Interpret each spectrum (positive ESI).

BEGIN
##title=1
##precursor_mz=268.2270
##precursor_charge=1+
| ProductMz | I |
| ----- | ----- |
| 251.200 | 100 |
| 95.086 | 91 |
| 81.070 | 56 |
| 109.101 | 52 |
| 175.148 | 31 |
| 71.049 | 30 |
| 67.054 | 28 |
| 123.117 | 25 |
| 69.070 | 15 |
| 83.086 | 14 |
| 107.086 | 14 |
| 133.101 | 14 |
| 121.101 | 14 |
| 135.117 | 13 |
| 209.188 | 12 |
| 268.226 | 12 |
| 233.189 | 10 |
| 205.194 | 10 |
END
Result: The ion is C16H30NO2+. Elutes at 5.3 min.
Annotated peaks: 268.226 C16H30NO2+ precursor | 251.200 C16H27O2+ | 233.189 C16H25O+ | 205.194 C15H25+ | 175.148 C13H19+ | 135.117 C10H15+ | 133.101 C10H13+ | 123.117 C9H15+ | 121.101 C9H13+ | 109.101 C8H13+ | 107.086 C8H11+ | 95.086 C7H11+ | 83.086 C6H11+ | 81.070 C6H9+ | 71.049 C4H7O+ | 69.070 C5H9+ | 67.054 C5H7+

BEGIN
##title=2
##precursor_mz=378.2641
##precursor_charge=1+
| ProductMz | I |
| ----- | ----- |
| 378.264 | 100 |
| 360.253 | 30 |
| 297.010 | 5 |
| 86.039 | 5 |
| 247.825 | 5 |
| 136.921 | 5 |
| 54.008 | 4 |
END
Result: The ion is C22H36NO4+. Elutes at 4.4 min.
Structure candidates for C22H35NO4 [M+H]+, most likely first: CCN1CC2(C)CCC(O)C34C1C(CC23)C12CCC(CC14)C(O)(CO)C2O (0.11) | not listed (0.89)
Annotated peaks: 378.264 C22H36NO4+ precursor | 360.253 C22H34NO3+

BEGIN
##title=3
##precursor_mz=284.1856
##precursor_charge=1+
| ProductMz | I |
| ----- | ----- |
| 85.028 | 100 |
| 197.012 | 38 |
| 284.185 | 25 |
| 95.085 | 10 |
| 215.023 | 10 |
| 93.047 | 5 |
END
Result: The ion is C15H26NO4+. Class: Fatty Acyls. Elutes at 2.9 min.
Annotated peaks: 284.185 C15H26NO4+ precursor | 95.085 C7H11+ | 85.028 C4H5O2+

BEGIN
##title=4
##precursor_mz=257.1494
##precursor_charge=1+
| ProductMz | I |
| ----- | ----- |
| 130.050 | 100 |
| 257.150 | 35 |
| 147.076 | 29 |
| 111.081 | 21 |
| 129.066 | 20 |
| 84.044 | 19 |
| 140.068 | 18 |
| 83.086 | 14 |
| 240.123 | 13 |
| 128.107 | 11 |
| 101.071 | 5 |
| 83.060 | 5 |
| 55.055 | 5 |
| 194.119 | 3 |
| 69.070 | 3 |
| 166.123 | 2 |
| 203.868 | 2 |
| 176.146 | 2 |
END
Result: Likely formula C12H20N2O4 ([M+H]+, ion C12H21N2O4+). Class: Carboxylic acids and derivatives. Elutes at 2.7 min.
Structure candidates for C12H20N2O4 [M+H]+, most likely first: N(2)-[(2E)-3-methylhex-2-enoyl]-glutamine, CCCC(C)=CC(=O)NC(CCC(N)=O)C(=O)O (0.17) | 5-amino-2-(hept-2-enoylamino)-5-oxopentanoic acid, CCCCC=CC(=O)NC(CCC(N)=O)C(=O)O (in silico) (0.06) | not listed (0.77)
Annotated peaks: 257.150 C12H21N2O4+ precursor | 240.123 C12H18NO4+ | 147.076 C5H11N2O3+ | 130.050 C5H8NO3+ | 129.066 C5H9N2O2+ | 128.107 C7H14NO+ | 111.081 C7H11O+ | 101.071 C4H9N2O+ | 84.044 C4H6NO+ | 83.086 C6H11+ | 83.060 C4H7N2+ | 55.055 C4H7+

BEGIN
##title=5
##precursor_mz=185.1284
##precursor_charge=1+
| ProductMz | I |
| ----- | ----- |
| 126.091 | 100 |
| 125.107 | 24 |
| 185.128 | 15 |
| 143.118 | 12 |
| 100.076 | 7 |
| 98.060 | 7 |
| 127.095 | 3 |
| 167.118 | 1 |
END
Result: The ion is C9H17N2O2+. Class: Pyrrolidines. Elutes at 0.7 min.
Annotated peaks: 185.128 C9H17N2O2+ precursor | 143.118 C7H15N2O+ | 126.091 C7H12NO+ | 125.107 C7H13N2+ | 100.076 C5H10NO+ | 98.060 C5H8NO+

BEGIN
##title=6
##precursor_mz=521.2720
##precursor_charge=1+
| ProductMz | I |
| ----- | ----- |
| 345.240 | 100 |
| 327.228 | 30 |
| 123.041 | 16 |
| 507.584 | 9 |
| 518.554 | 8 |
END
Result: Likely formula C26H42O9 ([M+Na]+, ion C26H42NaO9+). Elutes at 4.5 min.
Annotated peaks: 345.240 C20H34NaO3+ | 123.041 C5H8NaO2+

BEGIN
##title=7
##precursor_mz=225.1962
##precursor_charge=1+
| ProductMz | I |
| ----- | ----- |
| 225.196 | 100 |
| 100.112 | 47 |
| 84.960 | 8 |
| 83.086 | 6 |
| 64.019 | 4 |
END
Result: Best structure, with high confidence: Dicyclohexylurea, O=C(NC1CCCCC1)NC1CCCCC1 (C13H24N2O, [M+H]+). Elutes at 4.8 min.
Structure candidates for C13H24N2O [M+H]+, most likely first: Dicyclohexylurea, O=C(NC1CCCCC1)NC1CCCCC1 (0.97) | not listed (0.03)
Annotated peaks: 225.196 C13H25N2O+ precursor | 100.112 C6H14N+ (piece *NC1CCCCC1) | 83.086 C6H11+ (piece *C1CCCCC1)

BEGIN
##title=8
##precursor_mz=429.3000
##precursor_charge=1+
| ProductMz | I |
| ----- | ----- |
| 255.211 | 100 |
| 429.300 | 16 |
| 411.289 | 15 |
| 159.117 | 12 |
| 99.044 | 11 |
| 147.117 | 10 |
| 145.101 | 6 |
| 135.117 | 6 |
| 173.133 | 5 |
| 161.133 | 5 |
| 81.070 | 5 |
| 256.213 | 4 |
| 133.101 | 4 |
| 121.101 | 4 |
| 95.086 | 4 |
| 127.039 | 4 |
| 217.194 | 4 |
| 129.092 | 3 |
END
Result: The ion is C27H41O4+. Elutes at 5.4 min.
Annotated peaks: 429.300 C27H41O4+ precursor | 411.289 C27H39O3+ | 255.211 C19H27+ | 173.133 C13H17+ | 161.133 C12H17+ | 159.117 C12H15+ | 147.117 C11H15+ | 145.101 C11H13+ | 135.117 C10H15+ | 133.101 C10H13+ | 127.039 C6H7O3+ | 121.101 C9H13+ | 99.044 C5H7O2+ | 95.086 C7H11+ | 81.070 C6H9+

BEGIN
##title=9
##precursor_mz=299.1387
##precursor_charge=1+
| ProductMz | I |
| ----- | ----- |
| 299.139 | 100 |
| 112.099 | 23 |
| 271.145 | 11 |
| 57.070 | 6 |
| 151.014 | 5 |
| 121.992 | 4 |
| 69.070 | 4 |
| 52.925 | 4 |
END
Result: Best ion formula, uncertain: C17H19N2O3+. Elutes at 8.2 min.
Annotated peaks: 299.139 C17H19N2O3+ precursor | 271.145 C16H19N2O2+ | 69.070 C5H9+ | 57.070 C4H9+

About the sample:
Organism or sample type: Homo sapiens
Acquired on: Q Exactive
Preparation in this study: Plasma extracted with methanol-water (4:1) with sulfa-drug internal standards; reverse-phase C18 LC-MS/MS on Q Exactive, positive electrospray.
Material: blood plasma
Extract: methanol-water (4:1)
Clinical group: healthy baseline
Time: Visit1
Sampling clock time: 8:05
Method: C18 positive mode Q Exactive
Dataset: ONR Primary - Human-Plasma
Repository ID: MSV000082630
